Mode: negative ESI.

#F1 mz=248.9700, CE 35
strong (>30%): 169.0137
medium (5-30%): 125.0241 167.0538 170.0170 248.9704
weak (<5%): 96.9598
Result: Ion C7H5O8S-, likely [M-H]- of C7H6O8S; structure open. Estimated probability 0.99. Observed at 2.8 min.
Structure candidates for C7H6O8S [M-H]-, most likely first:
3,5-dihydroxy-4-(sulfooxy)benzoic acid, O=C(O)c1cc(O)c(OS(=O)(=O)O)c(O)c1 (10%)
Gallic acid 3-sulfate, O=C(O)c1cc(O)c(O)c(OS(=O)(=O)O)c1 (5%)
not listed (85%)
Annotated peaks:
248.9704 precursor
169.0137 C7H5O5- (loss of SO3)
125.0241 C6H5O3-

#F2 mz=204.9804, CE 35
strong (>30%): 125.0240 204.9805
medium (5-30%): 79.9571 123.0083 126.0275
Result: Ion C6H5O6S-, likely [M-H]- of C6H6O6S; structure open. Estimated probability 1.00. Observed at 2.9 min.
Structure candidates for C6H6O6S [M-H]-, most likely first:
Pyrogallol-2-O-sulfate, O=S(=O)(O)Oc1c(O)cccc1O (6%)
4-hydroxycatechol sulfate, O=S(=O)(O)Oc1cc(O)ccc1O (6%)
Pyrogallol-1-O-sulphate, O=S(=O)(O)Oc1cccc(O)c1O (4%)
(3,4-dihydroxyphenyl) hydrogen sulfate, O=S(=O)(O)Oc1ccc(O)c(O)c1 (in silico) (4%)
not listed (80%)
Annotated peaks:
204.9805 precursor
125.0240 C6H5O3- (loss of SO3)

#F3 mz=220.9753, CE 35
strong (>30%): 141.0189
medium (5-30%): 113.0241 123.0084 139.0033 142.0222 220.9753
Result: Ion C6H5O7S-, likely [M-H]- of C6H6O7S; structure open. Estimated probability 0.99. Observed at 2.9 min.
Structure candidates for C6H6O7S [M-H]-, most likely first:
O=S(=O)(O)Oc1cc(O)c(O)c(O)c1 (in silico) (6%)
O=S(=O)(O)Oc1ccc(O)c(O)c1O (in silico) (6%)
not listed (88%)
Annotated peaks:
220.9753 precursor
141.0189 C6H5O4- (loss of SO3)
113.0241 C5H5O3-

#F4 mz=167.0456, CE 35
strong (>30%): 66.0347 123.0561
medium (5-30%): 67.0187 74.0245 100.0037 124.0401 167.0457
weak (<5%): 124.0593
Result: Ion formula C7H7N2O3-; adduct and structure open. Estimated probability 1.00. Observed at 2.9 min.
Annotated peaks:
167.0457 precursor
124.0401 C6H6NO2- (loss of HNCO)
123.0561 C6H7N2O- (loss of CO2)
100.0037 C3H2NO3- (loss of C4H5N)
74.0245 C2H4NO2- (loss of C5H3NO)
67.0187 C4H3O-
66.0347 C4H4N-

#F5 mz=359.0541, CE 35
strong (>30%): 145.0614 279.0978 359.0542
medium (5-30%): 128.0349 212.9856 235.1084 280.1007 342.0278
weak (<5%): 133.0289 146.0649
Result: Ion C13H15N2O8S-, likely [M-H]- of C13H16N2O8S; structure open. Likely class: Carboxylic acids and derivatives. Estimated probability 1.00. Observed at 2.9 min.
Structure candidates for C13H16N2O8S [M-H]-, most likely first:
NC(=O)CCC(NC(=O)Cc1ccc(OS(=O)(=O)O)cc1)C(=O)O (in silico) (16%)
NC(=O)CCC(NC(=O)Cc1cccc(OS(=O)(=O)O)c1)C(=O)O (in silico) (4%)
not listed (80%)
Annotated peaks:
359.0542 precursor
342.0278 C13H12NO8S- (loss of NH3)
279.0978 C13H15N2O5- (loss of SO3)
235.1084 C12H15N2O3-
212.9856 C8H5O5S-
145.0614 C5H9N2O3-
128.0349 C5H6NO3-

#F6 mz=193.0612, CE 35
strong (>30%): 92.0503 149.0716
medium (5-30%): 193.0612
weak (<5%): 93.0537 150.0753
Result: Ion C9H9N2O3-, likely [M-H]- of C9H10N2O3; structure open. Estimated probability 0.97. Observed at 3.0 min.
Structure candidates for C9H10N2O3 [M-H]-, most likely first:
4-Aminohippuric acid, Nc1ccc(C(=O)NCC(=O)O)cc1 (30%)
not listed (70%)
Annotated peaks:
193.0612 precursor
149.0716 C8H9N2O- (loss of CO2)
92.0503 C6H6N-

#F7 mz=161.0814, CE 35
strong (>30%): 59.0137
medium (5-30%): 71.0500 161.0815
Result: Ion C7H13O4-, likely [M-H]- of C7H14O4; structure open. Estimated probability 0.94. Observed at 3.0 min.
Structure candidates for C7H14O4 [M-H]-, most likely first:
3,5-dihydroxy-3-methylhexanoic acid, CC(O)CC(C)(O)CC(=O)O (48%)
3,5-dihydroxy-4-methylhexanoic acid, CC(O)C(C)C(O)CC(=O)O (6%)
3,6-dihydroxyheptanoic acid, CC(O)CCC(O)CC(=O)O (in silico) (3%)
not listed (43%)
Annotated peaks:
161.0815 precursor
71.0500 C4H7O- (loss of C3H6O3)
59.0137 C2H3O2-

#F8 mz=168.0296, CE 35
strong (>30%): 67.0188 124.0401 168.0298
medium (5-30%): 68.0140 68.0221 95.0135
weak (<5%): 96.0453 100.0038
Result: N-(2-furoyl)glycine, C7H7NO4, [M-H]-, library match (level 2). SMILES O=C(O)CNC(=O)c1ccco1 Stereochemistry is not determined. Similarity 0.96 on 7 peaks. Observed at 3.0 min.
Annotated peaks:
168.0298 precursor
124.0401 C6H6NO2- (loss of CO2)
100.0038 C3H2NO3- (loss of C4H4O)
96.0453 C5H6NO- (loss of C2O3)
95.0135 C5H3O2- (piece *C(=O)c1ccco1)
68.0140 C3H2NO-
67.0188 C4H3O- (piece *c1ccco1)

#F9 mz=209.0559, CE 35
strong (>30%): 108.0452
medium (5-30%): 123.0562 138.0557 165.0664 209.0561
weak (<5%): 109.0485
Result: Ion C9H9N2O4-, likely [M-H]- of C9H10N2O4; structure open. Estimated probability 1.00. Observed at 3.0 min.
Annotated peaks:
209.0561 precursor
165.0664 C8H9N2O2- (loss of CO2)
138.0557 C7H8NO2- (loss of C2HNO2)
123.0562 C6H7N2O- (loss of C3H2O3)
108.0452 C6H6NO-

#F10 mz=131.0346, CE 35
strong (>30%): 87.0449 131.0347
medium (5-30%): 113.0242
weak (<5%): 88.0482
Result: Ion C5H7O4-, likely [M-H]- of C5H8O4; structure open. Estimated probability 1.00. Observed at 3.1 min.
Structure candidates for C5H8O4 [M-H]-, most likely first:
Methylsuccinic acid, CC(CC(=O)O)C(=O)O (33%)
Glutaric acid, O=C(O)CCCC(=O)O (16%)
not listed (51%)
Annotated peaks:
131.0347 precursor
113.0242 C5H5O3- (loss of H2O)
87.0449 C4H7O2- (loss of CO2)

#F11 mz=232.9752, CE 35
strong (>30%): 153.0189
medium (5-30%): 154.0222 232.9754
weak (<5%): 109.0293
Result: Ion C7H5O7S-, likely [M-H]- of C7H6O7S; structure open. Estimated probability 0.99. Observed at 3.1 min.
Structure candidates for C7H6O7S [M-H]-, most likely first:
3,5-Dihydroxybenzoic acid sulfate, O=C(O)c1cc(O)cc(OS(=O)(=O)O)c1 (37%)
4-Hydroxy-3-(sulfooxy)benzoic acid, O=C(O)c1ccc(O)c(OS(=O)(=O)O)c1 (5%)
O=C(O)c1ccc(OS(=O)(=O)O)c(O)c1 (4%)
not listed (54%)
Annotated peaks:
232.9754 precursor
153.0189 C7H5O4- (loss of SO3)
109.0293 C6H5O2-

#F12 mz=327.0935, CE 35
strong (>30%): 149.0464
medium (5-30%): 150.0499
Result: Ion formula C12H15N4O7-; adduct and structure open. Estimated probability 0.97. Observed at 3.1 min.
Annotated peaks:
149.0464 C6H5N4O-

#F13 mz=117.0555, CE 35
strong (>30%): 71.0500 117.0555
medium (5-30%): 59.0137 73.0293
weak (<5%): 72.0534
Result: Ion formula C5H9O3-; adduct and structure open. Possibly formed in the source. Estimated probability 1.00. Observed at 3.2 min.
Annotated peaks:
117.0555 precursor
73.0293 C3H5O2- (loss of C2H4O)
71.0500 C4H7O- (loss of CH2O2)
59.0137 C2H3O2- (loss of C3H6O)

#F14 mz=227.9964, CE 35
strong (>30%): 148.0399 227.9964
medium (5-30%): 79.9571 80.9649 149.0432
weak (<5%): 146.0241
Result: Ion C8H6NO5S-, likely [M-H]- of C8H7NO5S; structure open. Estimated probability 1.00. Observed at 3.2 min.
Structure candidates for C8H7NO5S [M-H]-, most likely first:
(2-oxo-1,3-dihydroindol-5-yl) hydrogen sulfate, O=C1Cc2cc(OS(=O)(=O)O)ccc2N1 (24%)
(5-hydroxy-1H-indol-6-yl) hydrogen sulfate, O=S(=O)(O)Oc1cc2[nH]ccc2cc1O (6%)
5,6-dihydroxyindole-1-sulfonic acid, O=S(=O)(O)n1ccc2cc(O)c(O)cc21 (5%)
not listed (65%)
Annotated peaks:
227.9964 precursor
148.0399 C8H6NO2- (loss of SO3)
80.9649 HO3S-

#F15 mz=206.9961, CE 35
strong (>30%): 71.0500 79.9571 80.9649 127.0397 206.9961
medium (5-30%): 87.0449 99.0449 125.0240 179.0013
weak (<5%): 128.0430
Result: Ion C6H7O6S-, likely [M-H]- of C6H8O6S; structure open. Estimated probability 0.99. Observed at 3.2 min.
Structure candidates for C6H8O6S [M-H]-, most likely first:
furaneol sulfate, CC1=C(OS(=O)(=O)O)C(=O)C(C)O1 (34%)
4.5-Dimethyl-3-hydroxy-2,5-dihydrofuran-2-one sulfate, CC1=C(OS(=O)(=O)O)C(=O)OC1C (5%)
not listed (61%)
Annotated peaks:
206.9961 precursor
179.0013 C5H7O5S- (loss of CO)
127.0397 C6H7O3- (loss of SO3)
125.0240 C6H5O3- (loss of H2O3S)
99.0449 C5H7O2-
87.0449 C4H7O2-
80.9649 HO3S-
71.0500 C4H7O-

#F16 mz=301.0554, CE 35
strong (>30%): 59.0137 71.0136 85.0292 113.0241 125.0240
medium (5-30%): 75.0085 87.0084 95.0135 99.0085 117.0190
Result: Ion C12H13O9-, likely [M-H]- of C12H14O9; structure open. Likely class: Organooxygen compounds. Estimated probability 0.99. Observed at 3.2 min.
Structure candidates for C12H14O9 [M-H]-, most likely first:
O=C(O)C1OC(Oc2ccc(O)cc2O)C(O)C(O)C1O (11%)
O=C(O)C1OC(Oc2cc(O)cc(O)c2)C(O)C(O)C1O (8%)
Cc1occc(=O)c1OC1OC(C(=O)O)C(O)C(O)C1O (in silico) (3%)
not listed (78%)
Annotated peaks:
125.0240 C6H5O3-
117.0190 C4H5O4-
113.0241 C5H5O3-
99.0085 C4H3O3-
95.0135 C5H3O2-
87.0084 C3H3O3-
85.0292 C4H5O2-
75.0085 C2H3O3-
71.0136 C3H3O2-
59.0137 C2H3O2-

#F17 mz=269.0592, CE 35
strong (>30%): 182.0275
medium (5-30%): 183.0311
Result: Ion C11H13N2O4S-, likely [M-H]- of C11H14N2O4S; structure open. Estimated probability 0.99. Observed at 3.2 min.
Structure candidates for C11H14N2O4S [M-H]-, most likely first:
3-(Cystein-S-yl)paracetamol, CC(=O)Nc1ccc(O)c(SCC(N)C(=O)O)c1 (46%)
CC(=O)Nc1ccc(O)cc1SCC(N)C(=O)O (3%)
not listed (51%)
Annotated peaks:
182.0275 C8H8NO2S- (loss of C3H5NO2)

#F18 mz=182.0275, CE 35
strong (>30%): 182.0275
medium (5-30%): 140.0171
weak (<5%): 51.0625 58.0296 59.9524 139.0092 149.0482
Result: Ion formula C8H8NO2S-; adduct and structure open. Estimated probability 1.00. Observed at 3.3 min.
Annotated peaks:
182.0275 precursor
149.0482 C8H7NO2-•
140.0171 C6H6NOS- (loss of C2H2O)
139.0092 C6H5NOS-•
58.0296 C2H4NO-

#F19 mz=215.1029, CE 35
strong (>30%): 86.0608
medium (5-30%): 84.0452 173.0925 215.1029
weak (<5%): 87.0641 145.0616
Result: Ion C9H15N2O4-, likely [M-H]- of C9H16N2O4; structure open. Estimated probability 1.00. Observed at 3.3 min.
Annotated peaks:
215.1029 precursor
173.0925 C7H13N2O3- (loss of C2H2O)
86.0608 C4H8NO-
84.0452 C4H6NO-

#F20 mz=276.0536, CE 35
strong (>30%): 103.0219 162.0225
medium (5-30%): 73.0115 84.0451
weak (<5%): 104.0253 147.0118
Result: Ion C10H14NO6S-, likely [M-H]- of C10H15NO6S; structure open. Estimated probability 0.99. Observed at 3.3 min.
Structure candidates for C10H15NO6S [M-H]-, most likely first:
CC(=O)NC(CSC1CC(=O)OC1CO)C(=O)O (10%)
not listed (90%)
Annotated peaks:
162.0225 C5H8NO3S-
103.0219 C4H7OS-
84.0451 C4H6NO-
73.0115 C3H5S-

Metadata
MS platform: Thermo Orbitrap Exploris 480
Run type: pooled QC
Sample: sample source: Solvent Mixture; chromatography: Reversed phase; ACQUITY UPLC HSS C18 (100 x 2.1mm,1.8um); material: Urine
Data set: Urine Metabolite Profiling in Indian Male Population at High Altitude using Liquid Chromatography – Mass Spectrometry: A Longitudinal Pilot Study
